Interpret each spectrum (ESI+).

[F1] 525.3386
Mz 525.338, intensity 100, ion precursor;
Mz 244.166, intensity 99, ion C11H22N3O3+;
Mz 341.219, intensity 62, ion C16H29N4O4+;
Mz 70.064, intensity 29;
Mz 147.113, intensity 21, ion C6H15N2O2+;
Mz 129.103, intensity 13, ion C6H13N2O+;
Mz 183.150, intensity 8, ion C10H19N2O+;
Mz 110.072, intensity 5, ion C5H8N3+;
Mz 211.144, intensity 4, ion C11H19N2O2+
-> Likely formula C25H44N6O6 ([M+H]+, ion C25H45N6O6+). Class: Polypeptides. (p = 0.99). tR 1.5 min.
Chance of each structure for C25H44N6O6 [M+H]+: CCC(C)C(NC(=O)C(C)N)C(=O)N1CCCC1C(=O)N1CCCC1C(=O)NC(CCCCN)C(=O)O (in silico) 0.06; CC(C)CC(NC(=O)C(C)N)C(=O)N1CCCC1C(=O)N1CCCC1C(=O)NC(CCCCN)C(=O)O (in silico) 0.04; other 0.90

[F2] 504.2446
Mz 229.155, intensity 100, ion C11H21N2O3+;
Mz 244.130, intensity 49, ion C10H18N3O4+;
Mz 70.064, intensity 38;
Mz 136.076, intensity 27, ion C8H10NO+;
Mz 504.245, intensity 17, ion precursor;
Mz 86.096, intensity 8, ion C5H12N+;
Mz 129.103, intensity 4
-> Composition C24H34N5O7+; not identified further. Class: Polypeptides. (p = 0.93). tR 3.6 min.

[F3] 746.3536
Mz 244.166, intensity 100, ion C11H22N3O3+;
Mz 746.353, intensity 89, ion precursor;
Mz 217.134, intensity 62, ion C13H17N2O+;
Mz 70.064, intensity 23;
Mz 259.075, intensity 17;
Mz 226.155, intensity 16, ion C11H20N3O2+;
Mz 147.113, intensity 13, ion C6H15N2O2+;
Mz 129.103, intensity 10, ion C6H13N2O+;
Mz 292.130, intensity 9;
Mz 261.091, intensity 7;
Mz 682.355, intensity 7, ion C34H48N7O8+ (CH4OS lost);
Mz 488.288, intensity 7;
Mz 195.077, intensity 7, ion C9H11N2O3+;
Mz 391.234, intensity 6
-> Likely formula C35H51N7O9S ([M+H]+, ion C35H52N7O9S+). (p = 0.92). tR 3.9 min.
Chance of each structure for C35H51N7O9S [M+H]+: CS(=O)CCC(NC(=O)C1CCC(=O)N1)C(=O)N1CCCC1C(=O)NC(Cc1ccccc1)C(=O)N1CCCC1C(=O)NC(CCCCN)C(=O)O (in silico) 0.21; other 0.79

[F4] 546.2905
Mz 286.177, intensity 100, ion C13H24N3O4+;
Mz 376.187, intensity 53, ion C19H26N3O5+;
Mz 70.064, intensity 45;
Mz 233.130, intensity 40, ion C13H17N2O2+;
Mz 183.150, intensity 35, ion C10H19N2O+;
Mz 136.076, intensity 34, ion C8H10NO+;
Mz 261.124, intensity 18, ion C14H17N2O3+;
Mz 116.071, intensity 12, ion C5H10NO2+;
Mz 546.291, intensity 12, ion precursor;
Mz 211.145, intensity 11, ion C11H19N2O2+;
Mz 300.193, intensity 7, ion C14H26N3O4+;
Mz 143.119, intensity 7, ion C7H15N2O+;
Mz 189.124, intensity 7, ion C8H17N2O3+;
Mz 431.230, intensity 7, ion C22H31N4O5+
-> Likely formula C27H39N5O7 ([M+H]+, ion C27H40N5O7+). (p = 1.00). tR 4.0 min.

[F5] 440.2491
Mz 244.130, intensity 100, ion C10H18N3O4+;
Mz 70.064, intensity 77;
Mz 229.155, intensity 62, ion C11H21N2O3+;
Mz 183.149, intensity 31, ion C10H19N2O+;
Mz 211.145, intensity 29, ion C11H19N2O2+;
Mz 147.077, intensity 28, ion C5H11N2O3+;
Mz 86.096, intensity 26, ion C5H12N+;
Mz 116.071, intensity 11, ion C5H10NO2+;
Mz 130.050, intensity 9, ion C5H8NO3+;
Mz 213.160, intensity 5, ion C11H21N2O2+;
Mz 217.119, intensity 4
-> Likely formula C20H33N5O6 ([M+H]+, ion C20H34N5O6+). (p = 0.96). tR 4.3 min.
Chance of each structure for C20H33N5O6 [M+H]+: CC(C)C(NC(=O)C1CCCN1)C(=O)N1CCCC1C(=O)NC(CCC(N)=O)C(=O)O (in silico) 0.07; CC(C)C(N)C(=O)N1CCCC1C(=O)N1CCCC1C(=O)NC(CCC(N)=O)C(=O)O (in silico) 0.03; other 0.90

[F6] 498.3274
Mz 70.064, intensity 100, ion C4H8N+;
Mz 498.328, intensity 92, ion precursor;
Mz 169.134, intensity 83, ion C9H17N2O+;
Mz 155.083, intensity 68, ion C7H11N2O2+;
Mz 86.096, intensity 49, ion C5H12N+;
Mz 127.087, intensity 39, ion C6H11N2O+;
Mz 367.234, intensity 36, ion C18H31N4O4+;
Mz 328.224, intensity 36, ion C16H30N3O4+;
Mz 394.227, intensity 30;
Mz 185.166, intensity 23, ion C10H21N2O+;
Mz 226.120, intensity 21, ion C12H18O4+•;
Mz 116.071, intensity 19, ion C5H10NO2+;
Mz 213.161, intensity 17, ion C11H21N2O2+;
Mz 171.114, intensity 13
-> Likely formula C24H43N5O6 ([M+H]+, ion C24H44N5O6+). (p = 0.95). tR 5.0 min.

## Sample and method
Sample origin: Burkholderia dolosa
Mass spectrometer: impact II
Strain: AU0158
Extract: solid-phase extraction
Medium: LB
Time: 24 h
Study: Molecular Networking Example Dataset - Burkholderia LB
